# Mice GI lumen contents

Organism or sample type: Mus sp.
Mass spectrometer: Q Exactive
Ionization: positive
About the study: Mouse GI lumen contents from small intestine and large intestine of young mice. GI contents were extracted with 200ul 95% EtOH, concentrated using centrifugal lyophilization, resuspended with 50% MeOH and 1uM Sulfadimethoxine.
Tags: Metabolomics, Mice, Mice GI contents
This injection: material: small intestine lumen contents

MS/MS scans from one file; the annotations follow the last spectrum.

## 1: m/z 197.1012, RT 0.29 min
Main peaks, above 20% of base peak:
62.0604 [C2H8NO+]	137.0461	137.0688 [C5H10N2NaO+ (CH4N2O lost)]	138.0527 [C5H9NNaO2+ (CH5N3 lost)]	179.0904 [C6H12N4NaO+ (H2O lost)]	180.0744 [C6H11N3NaO2+ (NH3 lost)]
Other peaks, below 20%:
60.0811 [C3H10N+]	72.0811 [C4H10N+]	80.9479	91.0388	91.8916	95.0603 [C5H7N2+]	120.0421 [C5H7NNaO+ (CH7N3O lost)]	153.1385	154.1338	162.0638	163.0682	170.1297	180.0863	181.0970	197.1008 [precursor]
## 2: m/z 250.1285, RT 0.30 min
Main peaks, above 20% of base peak:
72.0810 [C4H10N+]	116.0707 [C5H10NO2+]	118.0863 [C5H12NO2+]	126.0221	168.1020 [C9H14NO2+ (CH6O4 lost)]	186.1127 [C9H16NO3+ (CH2O2 + H2O lost)]	204.1231 [C9H18NO4+ (CH2O2 lost)]	214.1075 [C10H16NO4+ (2 H2O lost)]	232.1179 [C10H18NO5+ (H2O lost)]
Other peaks, below 20%:
70.0654 [C4H8N+]	84.0808 [C5H10N+]	85.0285 [C4H5O2+]	112.8958	119.0897	131.0579	150.0913 [C9H12NO+]	161.9672	187.1161	206.0486	215.1109	233.1211	250.1285 [precursor]
## 3: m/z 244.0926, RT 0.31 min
Main peaks, above 20% of base peak:
112.0506 [C4H6N3O+]	113.0346 [C4H5N2O2+]
Other peaks, below 20%:
70.0654 [C4H8N+]	72.0810 [C4H10N+]	84.0444 [C4H6NO+]	84.0808 [C5H10N+]	86.0965 [C5H12N+]	116.0707 [C5H10NO2+]	125.0347 [C5H5N2O2+]	155.0452 [C6H7N2O3+ (C3H7NO2 lost)]	161.9670	191.0453 [C9H7N2O3+ (2 H2O + NH3 lost)]	209.0558 [C9H9N2O4+ (H2O + NH3 lost)]	227.1026
## 4: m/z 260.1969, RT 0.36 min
Main peaks, above 20% of base peak:
84.0808 [C5H10N+]	86.0965 [C5H12N+]	129.1023 [C6H13N2O+]	148.0605	260.1968 [precursor]
Other peaks, below 20%:
70.0654 [C4H8N+]	72.0810 [C4H10N+]	84.0444 [C4H6NO+]	85.0284 [C4H5O2+]	85.0842	102.0551 [C4H8NO2+]	130.0501 [C5H8NO3+]	130.0864 [C6H12NO2+]	136.0760 [C8H10NO+]	143.1180 [C7H15N2O+]	147.0765 [C5H11N2O3+]	147.1129 [C6H15N2O2+]	148.0041	171.1129 [C8H15N2O2+ (C4H11NO lost)]	229.0321	243.1699 [C12H23N2O3+ (NH3 lost)]
## 5: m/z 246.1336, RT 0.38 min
Main peaks, above 20% of base peak:
86.0965 [C5H12N+]	131.0579	182.1178 [C10H16NO2+ (CH2O2 + H2O lost)]	200.1284 [C10H18NO3+ (CH2O2 lost)]	228.1230 [C11H18NO4+ (H2O lost)]	246.1335 [precursor]
Other peaks, below 20%:
72.0810 [C4H10N+]	85.0285 [C4H5O2+]	87.0315	88.0393 [C3H6NO2+]	98.0965 [C6H12N+]	99.0440 [C5H7O2+]	102.0913 [C5H12NO+]	108.0444 [C6H6NO+]	154.0497	164.1070 [C10H14NO+ (CH6O4 lost)]	183.1131	190.0711 [C7H12NO5+ (C4H8 lost)]	201.1319	210.1129 [C11H16NO3+ (2 H2O lost)]	218.1387 [C10H20NO4+ (CO lost)]	229.1272
## 6: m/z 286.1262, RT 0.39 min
Main peaks, above 20% of base peak:
70.0654 [C4H8N+]	196.0948 [C8H15NNaO3+ (C3H6O3 lost)]	286.1260 [precursor]
Other peaks, below 20%:
72.0810 [C4H10N+]	86.0964 [C5H12N+]	100.0757 [C5H10NO+]	113.0210 [C3H6NaO3+]	128.0708 [C6H10NO2+]	130.0502 [C5H8NO3+]	137.0458	154.0839 [C6H13NNaO2+]	166.0838 [C7H13NNaO2+]	169.1337	171.0502	172.0580 [C5H11NNaO4+]	187.1078	197.0981	197.1287	224.1256 [C10H19NNaO3+ (CH2O3 lost)]	226.1050 [C9H17NNaO4+ (C2H4O2 lost)]	242.1358 [C10H21NNaO4+ (CO2 lost)]	268.1154 [C11H19NNaO5+ (H2O lost)]
## 7: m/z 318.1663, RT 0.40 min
Main peaks, above 20% of base peak:
72.0811 [C4H10N+]	86.0965 [C5H12N+]	187.0715 [C7H11N2O4+]	201.0874 [C8H13N2O4+]	201.1237 [C9H17N2O3+]	215.1392 [C10H19N2O3+]	229.1180 [C10H17N2O4+ (C3H7NO2 lost)]
Other peaks, below 20%:
70.0655 [C4H8N+]	84.0445 [C4H6NO+]	84.0809 [C5H10N+]	90.0549 [C3H8NO2+]	102.0550 [C4H8NO2+]	110.0713 [C5H8N3+]	129.1025 [C6H13N2O+]	137.0461	143.1179 [C7H15N2O+]	147.0771 [C5H11N2O3+]	157.1334 [C8H17N2O+]	183.1128 [C9H15N2O2+]	185.1290 [C9H17N2O2+]	205.0820 [C7H13N2O5+]	243.1338 [C11H19N2O4+ (C2H5NO2 lost)]
## 8: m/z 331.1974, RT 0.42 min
Main peaks, above 20% of base peak:
72.0810 [C4H10N+]	86.0965 [C5H12N+]	129.1024 [C6H13N2O+]	143.1180 [C7H15N2O+]	149.0598 [C9H9O2+]	161.0920 [C6H13N2O3+]	171.1128 [C8H15N2O2+]
Other peaks, below 20%:
70.0654 [C4H8N+]	84.0809 [C5H10N+]	90.0549 [C3H8NO2+]	116.0710 [C5H10NO2+]	130.0502 [C5H8NO3+]	132.0811 [C9H10N+]	144.1213	147.0764 [C5H11N2O3+]	147.1131 [C6H15N2O2+]	157.1337 [C8H17N2O+]	159.0919 [C10H11N2+]	177.0876 [C6H13N2O4+]	242.1504 [C11H20N3O3+ (C3H7NO2 lost)]	291.0707
## 9: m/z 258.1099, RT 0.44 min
Main peaks, above 20% of base peak:
104.1070 [C5H14NO+]
Other peaks, below 20%:
72.0810	86.0965 [C5H12N+]	125.0000 [C2H6O4P+]	200.0707	258.1099 [precursor]
## 10: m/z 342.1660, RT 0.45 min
Main peaks, above 20% of base peak:
70.0654 [C4H8N+]	116.0707 [C5H10NO2+]	199.1080 [C9H15N2O3+]	227.1026 [C10H15N2O4+]
Other peaks, below 20%:
72.0810 [C4H10N+]	129.1023 [C6H13N2O+]	163.0753 [C10H11O2+]	166.0724	169.1337 [C9H17N2O+]	228.1059	228.1340 [C10H18N3O3+]	342.1664 [precursor]
## 11: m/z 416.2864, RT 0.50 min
Main peaks, above 20% of base peak:
72.0810 [C4H10N+]	84.0808 [C5H10N+]	86.0965 [C5H12N+]	129.1024 [C6H13N2O+]	147.0765 [C5H11N2O3+]	147.1129 [C6H15N2O2+]	416.2861 [precursor]
Other peaks, below 20%:
70.0655 [C4H8N+]	110.0717 [C5H8N3+]	116.0708 [C5H10NO2+]	129.0550 [C6H9O3+]	130.0501 [C5H8NO3+]	130.0866 [C6H12NO2+]	143.1181 [C7H15N2O+]	157.1337 [C8H17N2O+]	159.1127 [C7H15N2O2+]	166.0866 [C9H12NO2+]	171.1131 [C8H15N2O2+]	186.1239 [C8H16N3O2+]	203.1032 [C8H15N2O4+]	246.1456 [C10H20N3O4+]	260.1961 [C12H26N3O3+]
## 12: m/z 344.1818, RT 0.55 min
Main peaks, above 20% of base peak:
70.0654 [C4H8N+]	72.0810 [C4H10N+]	86.0965 [C5H12N+]	116.0707 [C5H10NO2+]	201.1236 [C9H17N2O3+]	229.1190 [C10H17N2O4+]
Other peaks, below 20%:
71.0686	84.0807 [C5H10N+]	102.0551 [C4H8NO2+]	105.0333 [C7H5O+]	110.0714 [C5H8N3+]	117.0740	129.1027 [C6H13N2O+]	161.0916 [C6H13N2O3+]	163.0753 [C10H11O2+]	183.1499 [C10H19N2O+]	185.0925 [C8H13N2O3+]	185.1656 [C10H21N2O+]	187.1078 [C8H15N2O3+]	210.0502	221.1082	227.1025 [C10H15N2O4+]
## 13: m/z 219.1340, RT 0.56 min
Main peaks, above 20% of base peak:
60.0448 [C2H6NO+]	86.0965 [C5H12N+]	90.0549 [C3H8NO2+]	132.1021 [C6H14NO2+ (C3H5NO2 lost)]	173.1285 [C8H17N2O2+ (CH2O2 lost)]	184.0970 [C9H14NO3+ (H2O + NH3 lost)]	202.1076 [C9H16NO4+ (NH3 lost)]
Other peaks, below 20%:
72.0446 [C3H6NO+]	85.0649 [C5H9O+]	90.9766	98.0237 [C4H4NO2+]	103.0753 [C5H11O2+]	116.0343 [C4H6NO3+]	124.0759 [C7H10NO+ (C2H9NO3 lost)]	142.0865 [C7H12NO2+ (C2H7NO2 lost)]	175.0867	201.1237 [C9H17N2O3+ (H2O lost)]	219.1337 [precursor]
## 14: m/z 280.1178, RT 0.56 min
Main peaks, above 20% of base peak:
104.1070	120.0809 [C8H10N+]	131.0578	132.0810 [C9H10N+]	156.0807 [C11H10N+]	198.0916 [C13H12NO+ (CH6O4 lost)]	216.1019 [C13H14NO2+ (CH2O2 + H2O lost)]	221.0185	234.1124 [C13H16NO3+ (CH2O2 lost)]	262.1072 [C14H16NO4+ (H2O lost)]	280.1176 [precursor]
Other peaks, below 20%:
70.0655 [C4H8N+]	87.0313	91.0542 [C7H7+]	103.0543 [C8H7+]	130.0654 [C9H8N+]	132.0657 [C5H10NO3+]	144.0810 [C10H10N+]	235.1156	244.0967 [C14H14NO3+ (2 H2O lost)]	252.1222 [C13H18NO4+ (CO lost)]	263.1107
## 15: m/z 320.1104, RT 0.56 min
Main peaks, above 20% of base peak:
188.0678 [C9H11NNaO2+]	230.0786 [C11H13NNaO3+ (C3H6O3 lost)]	320.1104 [precursor]
Other peaks, below 20%:
58.0496	59.0804	70.0654 [C4H8N+]	72.0810 [C4H10N+]	84.0811 [C5H10N+]	86.0964 [C5H12N+]	108.0189	110.0714	113.0211 [C3H6NaO3+]	171.0503	188.0549 [C7H10NO5+]	221.0915	302.1003 [C14H17NNaO5+ (H2O lost)]
## 16: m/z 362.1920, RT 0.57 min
Main peaks, above 20% of base peak:
86.0965 [C5H12N+]	215.1391 [C10H19N2O3+]	243.1339 [C11H19N2O4+]
Other peaks, below 20%:
70.0655 [C4H8N+]	84.0445 [C4H6NO+]	87.0999	102.0552 [C4H8NO2+]	116.0706 [C5H10NO2+]	120.0659 [C4H10NO3+]	152.1073 [C9H14NO+]	213.0865 [C9H13N2O4+]	231.0972 [C9H15N2O5+]	344.1817 [C15H26N3O6+ (H2O lost)]
## 17: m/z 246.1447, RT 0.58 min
Main peaks, above 20% of base peak:
69.0702 [C5H9+]	72.0810 [C4H10N+]	86.0964 [C5H12N+]	87.0553 [C3H7N2O+]	88.0393 [C3H6NO2+]	106.0500 [C3H8NO3+]	110.0237 [C5H4NO2+]	114.0914 [C6H12NO+]	116.0708 [C5H10NO2+]	132.1022 [C6H14NO2+]	141.1024 [C7H13N2O+]	166.0863 [C9H12NO2+ (CH8N2O2 lost)]	187.1080 [C8H15N2O3+ (C2H5NO lost)]	200.1393 [C9H18N3O2+ (CH2O2 lost)]	201.1235 [C9H17N2O3+ (CH3NO lost)]	212.0917	229.1185 [C10H17N2O4+ (NH3 lost)]
Other peaks, below 20%:
104.0529	142.0864 [C7H12NO2+]	183.1130 [C9H15N2O2+ (CH5NO2 lost)]	211.1082 [C10H15N2O3+ (H2O + NH3 lost)]	213.0954
## 18: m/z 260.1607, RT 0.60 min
Main peaks, above 20% of base peak:
83.0604 [C4H7N2+]	84.0445 [C4H6NO+]	86.0965 [C5H12N+]	132.1021 [C6H14NO2+]	197.1287 [C10H17N2O2+ (CH5NO2 lost)]	242.1497 [C11H20N3O3+ (H2O lost)]	243.1338 [C11H19N2O4+ (NH3 lost)]
Other peaks, below 20%:
70.0654 [C4H8N+]	72.8760	101.0710 [C4H9N2O+]	128.0706 [C6H10NO2+]	129.0659 [C5H9N2O2+]	129.1026 [C6H13N2O+]	136.0760 [C8H10NO+]	141.0658 [C6H9N2O2+]	143.1180 [C7H15N2O+]	196.1344	196.1448 [C10H18N3O+ (CH2O2 + H2O lost)]	198.1318	214.1436	243.1534	244.1376
## 19: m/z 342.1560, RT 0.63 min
Main peaks, above 20% of base peak:
110.0713 [C5H8N3+]
Other peaks, below 20%:
70.0654	83.0604 [C4H7N2+]	86.0965	87.0553	105.0337	111.0746	116.0708	133.0611	141.1024	156.0768 [C6H10N3O2+]	211.1078	296.1508 [C16H18N5O+ (CH2O2 lost)]	324.1454 [C17H18N5O2+ (H2O lost)]	342.1562 [precursor]
## 20: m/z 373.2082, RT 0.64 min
Main peaks, above 20% of base peak:
70.0654 [C4H8N+]	72.0810 [C4H10N+]	86.0965 [C5H12N+]	129.1024 [C6H13N2O+]	217.1183 [C9H17N2O4+]
Other peaks, below 20%:
65.9001	84.0444 [C4H6NO+]	84.0808 [C5H10N+]	87.0552 [C3H7N2O+]	90.9766	96.0351	104.0777	116.0706 [C5H10NO2+]	132.0772 [C4H10N3O2+]	147.0765 [C5H11N2O3+]	159.1128 [C7H15N2O2+]	170.9009	187.1076 [C8H15N2O3+]	218.1215	363.3731

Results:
1 (197.1012): Ion C6H14N4NaO2+, likely [M+Na]+ of C6H14N4O2; structure open. Confidence 0.90.
Ranked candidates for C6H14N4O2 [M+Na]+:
  Arginine, NC(N)=NCCCC(N)C(=O)O (0.23)
  other (0.77)
2 (250.1285): Ion C10H20NO6+, likely [M+H]+ of C10H19NO6; structure open. Confidence 0.96.
Ranked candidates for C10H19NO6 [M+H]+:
  CC(C)C(NCC1(O)OCC(O)C1O)C(=O)O (in silico) (0.14)
  CC(C)C(NCC(=O)C(O)C(O)CO)C(=O)O (0.13)
  O=C(O)CCCCNCC1(O)OCC(O)C1O (0.04)
  other (0.69)
3 (244.0926): Ion C9H14N3O5+, likely [M+H]+ of C9H13N3O5; structure open. Confidence 0.86.
4 (260.1969): Ion C12H26N3O3+, likely [M+H]+ of C12H25N3O3; structure open.
Ranked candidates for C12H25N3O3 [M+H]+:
  isoleucyl-lysine, CCC(C)C(N)C(=O)NC(CCCCN)C(=O)O (0.17)
  leucyllysine, CC(C)CC(N)C(=O)NC(CCCCN)C(=O)O (0.10)
  H-Lys-Leu-OH, CC(C)CC(NC(=O)C(N)CCCCN)C(=O)O (0.04)
  Lysyl-Isoleucine, CCC(C)C(NC(=O)C(N)CCCCN)C(=O)O (0.04)
  other (0.65)
5 (246.1336): Ion formula C11H20NO5+; adduct and structure open. Likely class: Carboxylic acids and derivatives. Confidence 1.00.
6 (286.1262): Ion formula C11H21NNaO6+; adduct and structure open. Confidence 0.91.
Ranked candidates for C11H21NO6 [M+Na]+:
  CCC(C)C(NCC(=O)C(O)C(O)CO)C(=O)O (0.07)
  CC(C)CC(NCC(=O)C(O)C(O)CO)C(=O)O (0.07)
  other (0.86)
7 (318.1663): Ion C13H24N3O6+, likely [M+H]+ of C13H23N3O6; structure open.
8 (331.1974): Ion C14H27N4O5+, likely [M+H]+ of C14H26N4O5; structure open.
9 (258.1099): C8H20NO6P, [M+H]+: Glycero-3-phosphocholine or an isomer (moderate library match). C[N+](C)(C)CCOP(=O)([O-])OCC(O)CO
10 (342.1660): Ion C15H24N3O6+, likely [M+H]+ of C15H23N3O6; structure open.
Ranked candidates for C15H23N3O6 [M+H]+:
  Pro-Glu-Pro, O=C(O)CCC(NC(=O)C1CCCN1)C(=O)N1CCCC1C(=O)O (0.08)
  Glu-Pro-Pro, NC(CCC(=O)O)C(=O)N1CCCC1C(=O)N1CCCC1C(=O)O (0.08)
  other (0.84)
11 (416.2864): Ion C19H38N5O5+, likely [M+H]+ of C19H37N5O5; structure open. Confidence 0.95.
12 (344.1818): Ion C15H26N3O6+, likely [M+H]+ of C15H25N3O6; structure open. Likely class: Carboxylic acids and derivatives. Confidence 0.95.
Ranked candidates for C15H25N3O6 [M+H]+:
  Val-Glu-Pro, CC(C)C(N)C(=O)NC(CCC(=O)O)C(=O)N1CCCC1C(=O)O (0.38)
  Glu-Val-Pro, CC(C)C(NC(=O)C(N)CCC(=O)O)C(=O)N1CCCC1C(=O)O (0.11)
  other (0.51)
13 (219.1340): Ion C9H19N2O4+, likely [M+H]+ of C9H18N2O4; structure open.
Ranked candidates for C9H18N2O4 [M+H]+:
  Pantothenamide, CC(C)(CO)C(O)C(=O)NCCC(N)=O (0.47)
  CC(C)(CN)C(O)C(=O)NCCC(=O)O (0.04)
  other (0.49)
14 (280.1178): Ion formula C14H18NO5+; adduct and structure open. Confidence 0.99.
15 (320.1104): Ion C14H19NNaO6+, likely [M+Na]+ of C14H19NO6; structure open. Confidence 0.93.
Ranked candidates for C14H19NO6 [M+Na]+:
  O=C(O)C(Cc1ccccc1)NC1OC(CO)C(O)C1O (0.07)
  O=C(O)C(Cc1ccccc1)NCC(=O)C(O)C(O)CO (0.06)
  O=CC(NC(Cc1ccccc1)C(=O)O)C(O)C(O)CO (in silico) (0.05)
  other (0.82)
16 (362.1920): Ion C15H28N3O7+, likely [M+H]+ of C15H27N3O7; structure open. Likely class: Polypeptides.
Ranked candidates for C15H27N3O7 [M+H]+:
  Ile-Glu-Thr, CCC(C)C(N)C(=O)NC(CCC(=O)O)C(=O)NC(C(=O)O)C(C)O (0.25)
  Leu-Glu-Thr, CC(C)CC(N)C(=O)NC(CCC(=O)O)C(=O)NC(C(=O)O)C(C)O (0.05)
  other (0.70)
17 (246.1447): Ion C10H20N3O4+, likely [M+H]+ of C10H19N3O4; structure open. Confidence 0.94.
Ranked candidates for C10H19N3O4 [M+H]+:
  Asparaginyl-Isoleucine, CCC(C)C(NC(=O)C(N)CC(N)=O)C(=O)O (0.18)
  Asn-Leu, CC(C)CC(NC(=O)C(N)CC(N)=O)C(=O)O (0.04)
  other (0.78)
18 (260.1607): Ion C11H22N3O4+, likely [M+H]+ of C11H21N3O4; structure open. Likely class: Carboxylic acids and derivatives. Confidence 0.98.
Ranked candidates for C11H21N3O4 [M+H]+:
  Gln-Ile, CCC(C)C(NC(=O)C(N)CCC(N)=O)C(=O)O (0.10)
  Gln-Leu, CC(C)CC(NC(=O)C(N)CCC(N)=O)C(=O)O (0.06)
  other (0.84)
19 (342.1560): C17H19N5O3, [M+H]+: His Trp from METLIN or an isomer (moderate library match). NC(Cc1c[nH]cn1)C(=O)NC(Cc1c[nH]c2ccccc12)C(=O)O
20 (373.2082): Ion C16H29N4O6+, likely [M+H]+ of C16H28N4O6; structure open. Confidence 0.97.
